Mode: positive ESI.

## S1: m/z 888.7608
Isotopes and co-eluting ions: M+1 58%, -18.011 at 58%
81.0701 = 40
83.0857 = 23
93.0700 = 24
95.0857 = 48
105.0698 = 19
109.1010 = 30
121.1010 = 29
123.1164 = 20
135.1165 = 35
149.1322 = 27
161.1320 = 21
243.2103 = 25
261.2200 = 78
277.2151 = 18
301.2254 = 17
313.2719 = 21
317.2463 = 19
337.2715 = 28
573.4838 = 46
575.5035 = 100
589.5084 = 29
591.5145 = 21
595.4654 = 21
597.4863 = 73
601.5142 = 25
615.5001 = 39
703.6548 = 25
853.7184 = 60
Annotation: The ion is C55H102NO7+. Likely class: Glycerolipids. Retention 843 s. CE 25.
Annotated peaks: 615.5001: C39H67O5+; 589.5084: C37H67NO4+•; 575.5035: C37H67O4+; 243.2103: C18H27+; 161.1320: C12H17+; 149.1322: C11H17+; 135.1165: C10H15+; 123.1164: C9H15+; 121.1010: C9H13+; 109.1010: C8H13+; 105.0698: C8H9+; 95.0857: C7H11+; 93.0700: C7H9+; 83.0857: C6H11+; 81.0701: C6H9+

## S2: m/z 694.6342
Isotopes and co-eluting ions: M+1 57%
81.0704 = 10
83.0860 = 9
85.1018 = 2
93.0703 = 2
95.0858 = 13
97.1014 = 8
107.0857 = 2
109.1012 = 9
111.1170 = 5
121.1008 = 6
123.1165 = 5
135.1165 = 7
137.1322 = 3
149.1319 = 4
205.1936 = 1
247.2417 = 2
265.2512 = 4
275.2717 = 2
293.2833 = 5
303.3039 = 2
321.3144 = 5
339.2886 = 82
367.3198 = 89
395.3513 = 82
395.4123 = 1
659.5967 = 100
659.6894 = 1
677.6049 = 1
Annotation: diacylglycerol; DG 40:2; C43H80O5; [M+NH4]+. Sum composition; the individual chains are not resolved. Retention 840 s. CE 25.
Annotated peaks: 659.5967: C43H79O4+ loss of H2O + NH3; 395.3513: C25H47O3+; 367.3198: C23H43O3+; 339.2886: C21H39O3+; 321.3144: C22H41O+; 293.2833: C20H37O+; 135.1165: C10H15+; 123.1165: C9H15+; 121.1008: C9H13+; 111.1170: C8H15+; 109.1012: C8H13+; 97.1014: C7H13+; 95.0858: C7H11+; 83.0860: C6H11+; 81.0704: C6H9+

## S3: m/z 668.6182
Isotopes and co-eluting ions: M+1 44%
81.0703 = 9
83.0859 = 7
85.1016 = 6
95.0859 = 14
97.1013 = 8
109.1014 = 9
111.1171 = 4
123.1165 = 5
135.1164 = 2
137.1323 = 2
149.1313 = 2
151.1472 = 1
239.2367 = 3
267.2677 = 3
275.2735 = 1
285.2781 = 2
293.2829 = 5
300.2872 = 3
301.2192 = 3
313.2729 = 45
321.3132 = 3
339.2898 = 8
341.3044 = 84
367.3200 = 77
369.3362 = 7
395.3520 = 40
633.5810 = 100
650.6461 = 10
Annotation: Lipid: DG 38:1 (C41H78O5, [M+NH4]+). Retention 840 s. CE 25.
Annotated peaks: 633.5810: C41H77O4+ loss of H2O + NH3; 395.3520: C25H47O3+; 369.3362: C23H45O3+; 367.3200: C23H43O3+; 341.3044: C21H41O3+; 339.2898: C21H39O3+; 313.2729: C19H37O3+; 123.1165: C9H15+; 111.1171: C8H15+; 109.1014: C8H13+; 97.1013: C7H13+; 95.0859: C7H11+; 85.1016: C6H13+; 83.0859: C6H11+; 81.0703: C6H9+

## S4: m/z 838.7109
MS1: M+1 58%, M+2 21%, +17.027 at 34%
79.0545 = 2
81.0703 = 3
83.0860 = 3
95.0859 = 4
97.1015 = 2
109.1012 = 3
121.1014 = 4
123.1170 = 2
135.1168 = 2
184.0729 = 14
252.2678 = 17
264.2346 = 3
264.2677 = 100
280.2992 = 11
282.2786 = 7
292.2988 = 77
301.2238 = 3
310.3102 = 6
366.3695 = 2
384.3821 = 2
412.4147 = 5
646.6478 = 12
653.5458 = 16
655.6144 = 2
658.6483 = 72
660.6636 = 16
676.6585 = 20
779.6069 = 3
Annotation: Level 3: HexCer 44:2;O2 | C50H95NO8 | [M+H]+. Retention 845 s. CE 25.
Annotated peaks: 676.6585: C44H86NO3+; 660.6636: C44H86NO2+; 658.6483: C44H84NO2+; 646.6478: C43H84NO2+; 412.4147: C26H54NO2+; 310.3102: C20H40NO+; 282.2786: C18H36NO+; 280.2992: C19H38N+; 95.0859: C7H11+

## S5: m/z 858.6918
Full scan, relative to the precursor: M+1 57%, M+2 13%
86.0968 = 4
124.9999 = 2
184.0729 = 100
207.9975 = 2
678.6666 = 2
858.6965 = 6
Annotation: PC 41:1, C49H96NO8P, [M+H]+; phosphatidylcholine by its class-specific fragments. Only the total of carbons and double bonds is known. Retention 816 s. CE 25.
Annotated peaks: 858.6965: C49H97NO8P+ (precursor); 184.0729: C5H15NO4P+

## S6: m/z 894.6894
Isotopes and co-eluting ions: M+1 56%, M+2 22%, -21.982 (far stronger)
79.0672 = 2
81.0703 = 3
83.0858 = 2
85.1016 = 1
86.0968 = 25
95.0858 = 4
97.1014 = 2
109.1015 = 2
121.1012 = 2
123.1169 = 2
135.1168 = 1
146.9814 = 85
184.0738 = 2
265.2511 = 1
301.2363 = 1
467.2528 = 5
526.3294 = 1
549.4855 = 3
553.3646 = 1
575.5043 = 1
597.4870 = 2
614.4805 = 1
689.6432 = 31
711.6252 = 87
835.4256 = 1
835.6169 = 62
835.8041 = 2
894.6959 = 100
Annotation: [M+Na]+ of PC 42:1, C50H98NO8P. This ion alone may not settle the call. Retention 838 s. CE 25.
Annotated peaks: 894.6959: C50H98NNaO8P+ (precursor); 835.6169: C47H89NaO8P+ loss of C3H9N; 711.6252: C45H84NaO4+; 146.9814: C2H5NaO4P+; 95.0858: C7H11+; 86.0968: C5H12N+

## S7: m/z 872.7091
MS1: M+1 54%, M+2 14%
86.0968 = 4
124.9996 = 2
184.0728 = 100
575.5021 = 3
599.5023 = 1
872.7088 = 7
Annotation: Level 3: PC 42:1 | C50H98NO8P | [M+H]+. Only the total of carbons and double bonds is known. Retention 837 s. CE 25.
Annotated peaks: 872.7088: C50H99NO8P+ (precursor); 184.0728: C5H15NO4P+; 86.0968: C5H12N+

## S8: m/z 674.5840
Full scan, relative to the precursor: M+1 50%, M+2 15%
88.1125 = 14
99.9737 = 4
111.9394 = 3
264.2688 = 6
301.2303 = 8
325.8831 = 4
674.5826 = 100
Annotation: [M+K]+ of Cer 41:1;O2, C41H81NO3. This ion alone may not settle the call. Retention 829 s. CE 25.
Annotated peaks: 674.5826: C41H81KNO3+ (precursor); 301.2303: C19H34K+; 264.2688: C18H34N+; 88.1125: C5H14N+

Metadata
Sample origin: Mus musculus
Instrument: Thermo Q Exactive Plus Orbitrap
Study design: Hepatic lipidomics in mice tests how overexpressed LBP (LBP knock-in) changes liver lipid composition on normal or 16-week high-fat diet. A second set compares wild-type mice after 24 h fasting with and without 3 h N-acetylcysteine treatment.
Sample metadata: method: positive mode, reversed phase C18; genotype: wild type; material: liver; treatment: 24 h fasting then N-acetylcysteine; time: 3 h NAC
Data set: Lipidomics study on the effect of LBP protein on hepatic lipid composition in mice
